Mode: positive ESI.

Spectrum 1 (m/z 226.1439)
226.144:100[C12H20NO3+ precursor] 109.100:47[C8H13+] 123.117:15[C9H15+] 76.040:13[C2H6NO2+] 151.112:12[C10H15O+] 180.139:10[C11H18NO+] 158.081:7[C7H12NO3+] 170.081:5[C8H12NO3+] 121.101:5[C9H13+] 208.133:4[C12H18NO2+] 107.085:4[C8H11+] 191.105:3 163.108:3 209.116:3[C12H17O3+] 81.068:3 110.104:3 119.087:2 207.064:2 130.064:2[C9H8N+] 157.076:2 112.078:2 133.097:2 158.056:2 109.061:2 85.028:2 186.049:2 124.120:2
Result: Ion formula C12H20NO3+; adduct and structure open. Retention time: 230 s.

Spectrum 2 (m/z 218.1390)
200.129:100[C10H18NO3+] 218.139:84[C10H20NO4+ precursor] 76.039:63[C2H6NO2+] 125.096:32[C8H13O+] 97.101:17[C7H13+] 201.129:9 126.102:4 107.089:3
Result: Ion formula C10H20NO4+; adduct and structure open. Retention time: 250 s.

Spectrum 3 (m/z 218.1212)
201.093:100[C10H17O2S+] 141.090:49[C8H13O2+] 218.120:38[C10H20NO2S+ precursor] 123.081:32[C8H11O+] 81.068:18 95.086:14[C7H11+] 202.099:7 142.097:5 203.098:4 93.068:4 201.046:4 159.101:3 125.097:3
Result: Tentative composition C10H20NO2S+. Retention time: 242 s.

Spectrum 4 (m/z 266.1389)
266.138:100[C14H20NO4+ precursor] 149.096:64[C10H13O+] 163.112:47[C11H15O+] 164.112:17 191.105:10 220.134:10[C13H18NO2+] 223.032:10 247.131:6 218.113:6 150.098:6 180.082:5 120.044:5[C7H6NO+] 126.036:5 133.102:5[C10H13+] 143.007:5 237.037:4 249.133:4 129.014:4 145.097:4 253.110:4 163.044:4 135.011:4 198.033:4 248.154:4 169.101:4[C13H13+] 248.126:4 261.099:4 219.092:3 143.085:3[C11H11+] 176.091:3[C7H14NO4+] 191.074:3 196.096:3[C10H14NO3+] 207.138:3[C13H19O2+] 251.083:3 253.077:3 101.020:3
Result: Ion formula C14H20NO4+; adduct and structure open. Retention time: 258 s.

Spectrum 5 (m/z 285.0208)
285.021:100[C10H10ClN4O2S+ precursor] 156.011:94[C6H6NO2S+] 108.045:16[C6H6NO+] 92.049:13[C6H6N+] 226.147:10 157.015:7 130.019:3
Result: C10H9ClN4O2S, seen as [M+H]+. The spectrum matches Sulfachloropyridazine, Nc1ccc(S(=O)(=O)Nc2ccc(Cl)nn2)cc1 (MSI level 2). The isomer Sulfaclozine (Nc1ccc(S(=O)(=O)Nc2cncc(Cl)n2)cc1) fits about as well. Retention time: 238 s.

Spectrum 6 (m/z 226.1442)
226.144:100[C12H20NO3+ precursor] 121.101:29[C9H13+] 209.115:29 109.100:23[C8H13+] 167.106:18[C10H15O2+] 191.105:16 76.040:12[C2H6NO2+] 149.096:12[C10H13O+] 208.131:12[C12H18NO2+] 207.103:11 151.109:11 158.078:10 180.135:8 123.117:7[C9H15+] 123.081:7[C8H11O+] 131.085:7[C10H11+] 163.112:5[C11H15O+] 107.085:5[C8H11+] 191.081:5 210.123:4 121.064:4[C8H9O+] 179.106:4[C11H15O2+] 167.072:4 145.102:4[C11H13+] 181.126:4 118.069:4 122.105:4 119.085:3[C9H11+] 150.097:3 161.096:3[C11H13O+] 189.126:3 109.068:3 165.091:3[C10H13O2+] 81.070:3[C6H9+] 152.119:3 180.111:3
Result: Ion formula C12H20NO3+; adduct and structure open. Retention time: 232 s.

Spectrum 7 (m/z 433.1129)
257.081:100[C15H13O4+] 255.065:26[C15H11O4+] 123.043:15[C7H7O2+] 433.113:12[C21H21O10+ precursor] 163.039:12[C9H7O3+] 258.083:10 256.071:8 431.095:5
Result: Ion formula C21H21O10+; adduct and structure open. Retention time: 234 s.

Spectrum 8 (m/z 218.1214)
201.094:100[C10H17O2S+] 141.091:41[C8H13O2+] 123.080:36[C8H11O+] 218.124:33 81.069:21[C6H9+] 85.029:14[C4H5O2+] 95.085:12[C7H11+] 200.127:11 202.101:11 99.079:7[C6H11O+] 115.051:5 100.036:5 178.061:4 146.042:4 173.023:4 202.053:4 147.978:4 134.063:4 142.098:4 123.113:3 181.119:3 76.019:3 157.073:3 96.090:3 144.062:3 149.887:3 183.099:3
Result: Tentative composition C10H20NO2S+. Retention time: 241 s.

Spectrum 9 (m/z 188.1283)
76.039:100[C2H6NO2+] 188.129:91[C9H18NO3+ precursor] 113.096:52[C7H13O+] 95.086:48[C7H11+] 85.101:8[C6H13+]
Result: Likely formula C9H17NO3 ([M+H]+, ion C9H18NO3+). Class: Carboxylic acids and derivatives. Retention time: 264 s.
Ranked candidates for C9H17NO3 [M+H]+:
  N-Heptanoylglycine, CCCCCCC(=O)NCC(=O)O, p=0.08
  4-methylhexanoylglycine, CCC(C)CCC(=O)NCC(=O)O, p=0.03
  none of these, p=0.89

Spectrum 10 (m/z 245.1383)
227.127:100[C12H19O4+] 209.118:56[C12H17O3+] 167.107:44[C10H15O2+] 202.101:31 121.099:30 157.072:28 149.096:27[C10H13O+] 107.084:22[C8H11+] 228.132:22 226.147:16 151.107:13 226.116:13 169.119:13 130.066:12 163.111:12[C11H15O+] 170.062:12 203.106:11 147.118:11 180.109:11 175.995:11 137.138:10 133.101:10[C10H13+] 194.118:10 225.160:10 123.116:10[C9H15+] 205.100:9 229.143:9 211.133:9 166.030:9 181.124:9[C11H17O2+] 228.074:9 155.068:8 191.102:8 128.070:8 191.124:8 154.076:7
Result: Ion formula C12H21O5+; adduct and structure open. Retention time: 233 s.

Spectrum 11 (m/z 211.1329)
211.133:100[C12H19O3+ precursor] 133.101:41[C10H13+] 151.112:40[C10H15O+] 193.122:25[C12H17O2+] 147.116:15[C11H15+] 135.048:10 165.130:8 169.083:7 151.076:6[C9H11O2+] 155.068:6 152.111:6 175.108:6 121.101:5[C9H13+] 147.082:4[C10H11O+] 165.092:4[C10H13O2+] 123.119:4 135.120:4 83.084:3 136.051:3 76.038:3 81.067:3 182.067:3 169.132:3 107.083:3 124.122:3 166.121:3 110.069:2 118.076:2 145.050:2 183.035:2 192.048:2 93.071:2 117.996:2 134.106:2 159.013:2 138.066:2
Result: Ion formula C12H19O3+; adduct and structure open. Retention time: 234 s.

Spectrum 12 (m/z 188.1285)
76.039:100[C2H6NO2+] 188.129:98[C9H18NO3+ precursor] 113.096:91[C7H13O+] 95.085:55[C7H11+] 85.101:18[C6H13+] 114.100:14 131.050:7 96.093:5
Result: Likely formula C9H17NO3 ([M+H]+, ion C9H18NO3+). Retention time: 250 s.
Ranked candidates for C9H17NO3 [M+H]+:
  N-Heptanoylglycine, CCCCCCC(=O)NCC(=O)O, p=0.08
  4-methylhexanoylglycine, CCC(C)CCC(=O)NCC(=O)O, p=0.03
  none of these, p=0.89

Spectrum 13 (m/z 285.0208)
156.011:100[C6H6NO2S+] 285.021:85[C10H10ClN4O2S+ precursor] 108.043:16[C6H6NO+] 92.048:13[C6H6N+] 157.013:6 267.157:4 130.017:4
Result: [M+H]+ of C10H9ClN4O2S: Sulfachloropyridazine, Nc1ccc(S(=O)(=O)Nc2ccc(Cl)nn2)cc1, or an isomer much like it. Class: Benzene and substituted derivatives. Retention time: 239 s.
Ranked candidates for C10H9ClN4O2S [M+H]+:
  Sulfachloropyridazine, Nc1ccc(S(=O)(=O)Nc2ccc(Cl)nn2)cc1, p=0.44
  Sulfaclozine, Nc1ccc(S(=O)(=O)Nc2cncc(Cl)n2)cc1, p=0.04
  none of these, p=0.52

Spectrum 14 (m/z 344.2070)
344.206:100[C17H30NO6+ precursor] 239.129:10[C13H19O4+] 85.029:8[C4H5O2+] 183.105:6 137.097:5[C9H13O+] 165.092:4[C10H13O2+] 342.194:3 144.103:3[C7H14NO2+] 130.051:3[C5H8NO3+] 267.118:3 285.085:2 121.068:2 240.133:2 162.025:2 135.079:2[C9H11O+] 287.141:2 95.083:2 107.086:2[C8H11+] 119.085:2[C9H11+] 147.079:2 185.081:2[C9H13O4+] 279.140:2 253.045:2 307.193:2 334.660:2 270.073:2 148.062:2[C5H10NO4+] 303.142:2 265.157:2 122.026:2 155.113:2 191.113:2 171.079:1 203.106:1 225.098:1 285.037:1
Result: CAR 10:2;O2, C17H29NO6, [M+H]+; acylcarnitine by its class-specific fragments. Retention time: 245 s.

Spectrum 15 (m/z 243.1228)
179.107:100[C11H15O2+] 225.112:98[C12H17O4+] 165.091:61[C10H13O2+] 225.160:55 119.085:41[C9H11+] 207.103:30[C12H15O3+] 189.090:30[C12H13O2+] 169.098:30 167.106:26[C10H15O2+] 137.098:25 141.102:22 161.096:21[C11H13O+] 209.117:17 133.101:16[C10H13+] 113.035:16 243.126:16 226.116:15 125.058:14 149.095:14[C10H13O+] 227.129:12 197.118:10[C11H17O3+] 134.103:10 107.085:9[C8H11+] 113.107:9 121.098:9 123.119:8 117.071:8 120.088:8 180.106:8 226.165:8 81.071:7[C6H9+] 231.092:7 168.106:6 208.100:6 147.080:6[C10H11O+] 166.091:6
Result: Likely formula C12H18O5 ([M+H]+, ion C12H19O5+). Retention time: 234 s.
Ranked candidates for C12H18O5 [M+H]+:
  O=C(O)CCC12CCCCC1(O)OC(=O)CC2, p=0.10
  O=C(O)CCC1(CCC(=O)O)CCCCC1=O, p=0.09
  O=C(O)CCCCC1C(=O)CCC1CC(=O)O (in silico), p=0.07
  CC1CCC(CC(=O)O)C(CCC(=O)O)C1=O, p=0.05
  3-[3-(2-carboxyethyl)-2-oxocyclohexyl]propanoic acid, O=C(O)CCC1CCCC(CCC(=O)O)C1=O, p=0.04
  none of these, p=0.65

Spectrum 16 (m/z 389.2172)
177.164:100[C13H21+] 195.174:39[C13H23O+] 213.185:32[C13H25O2+] 387.162:20 121.101:17[C9H13+] 178.166:10 196.179:5 99.082:5[C6H11O+] 389.220:4[C19H33O8+ precursor] 135.118:4 214.188:4 125.094:4 225.114:4
Result: Ion formula C19H33O8+; adduct and structure open. Retention time: 257 s.

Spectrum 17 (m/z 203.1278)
167.106:100[C10H15O2+] 149.095:47[C10H13O+] 107.086:30[C8H11+] 121.101:19[C9H13+] 185.117:18[C10H17O3+] 97.066:17[C6H9O+] 203.129:14[C10H19O4+ precursor] 168.108:12 93.069:7[C7H9+] 79.054:5[C6H7+] 81.070:5[C6H9+] 125.060:5[C7H9O2+] 131.082:4 105.072:3 150.097:3 167.069:3
Result: Likely formula C10H18O4 ([M+H]+, ion C10H19O4+). Retention time: 227 s.

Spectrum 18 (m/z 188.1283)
76.039:100[C2H6NO2+] 188.129:72[C9H18NO3+ precursor] 95.085:35[C7H11+] 113.096:35[C7H13O+] 85.102:6[C6H13+] 77.044:4 96.089:3
Result: Ion formula C9H18NO3+; adduct and structure open. Class: Carboxylic acids and derivatives. Retention time: 262 s.

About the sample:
Source: Mus musculus
Mass spectrometer: Bruker impact HD (Q-TOF)
Preparation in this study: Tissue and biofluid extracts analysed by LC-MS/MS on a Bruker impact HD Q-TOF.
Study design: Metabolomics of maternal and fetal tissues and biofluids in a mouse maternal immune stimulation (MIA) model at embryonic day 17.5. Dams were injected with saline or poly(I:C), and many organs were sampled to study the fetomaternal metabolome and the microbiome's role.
Time: embryonic day 17.5
Treatment: poly(I:C) (maternal immune stimulation)
Material: urine
Data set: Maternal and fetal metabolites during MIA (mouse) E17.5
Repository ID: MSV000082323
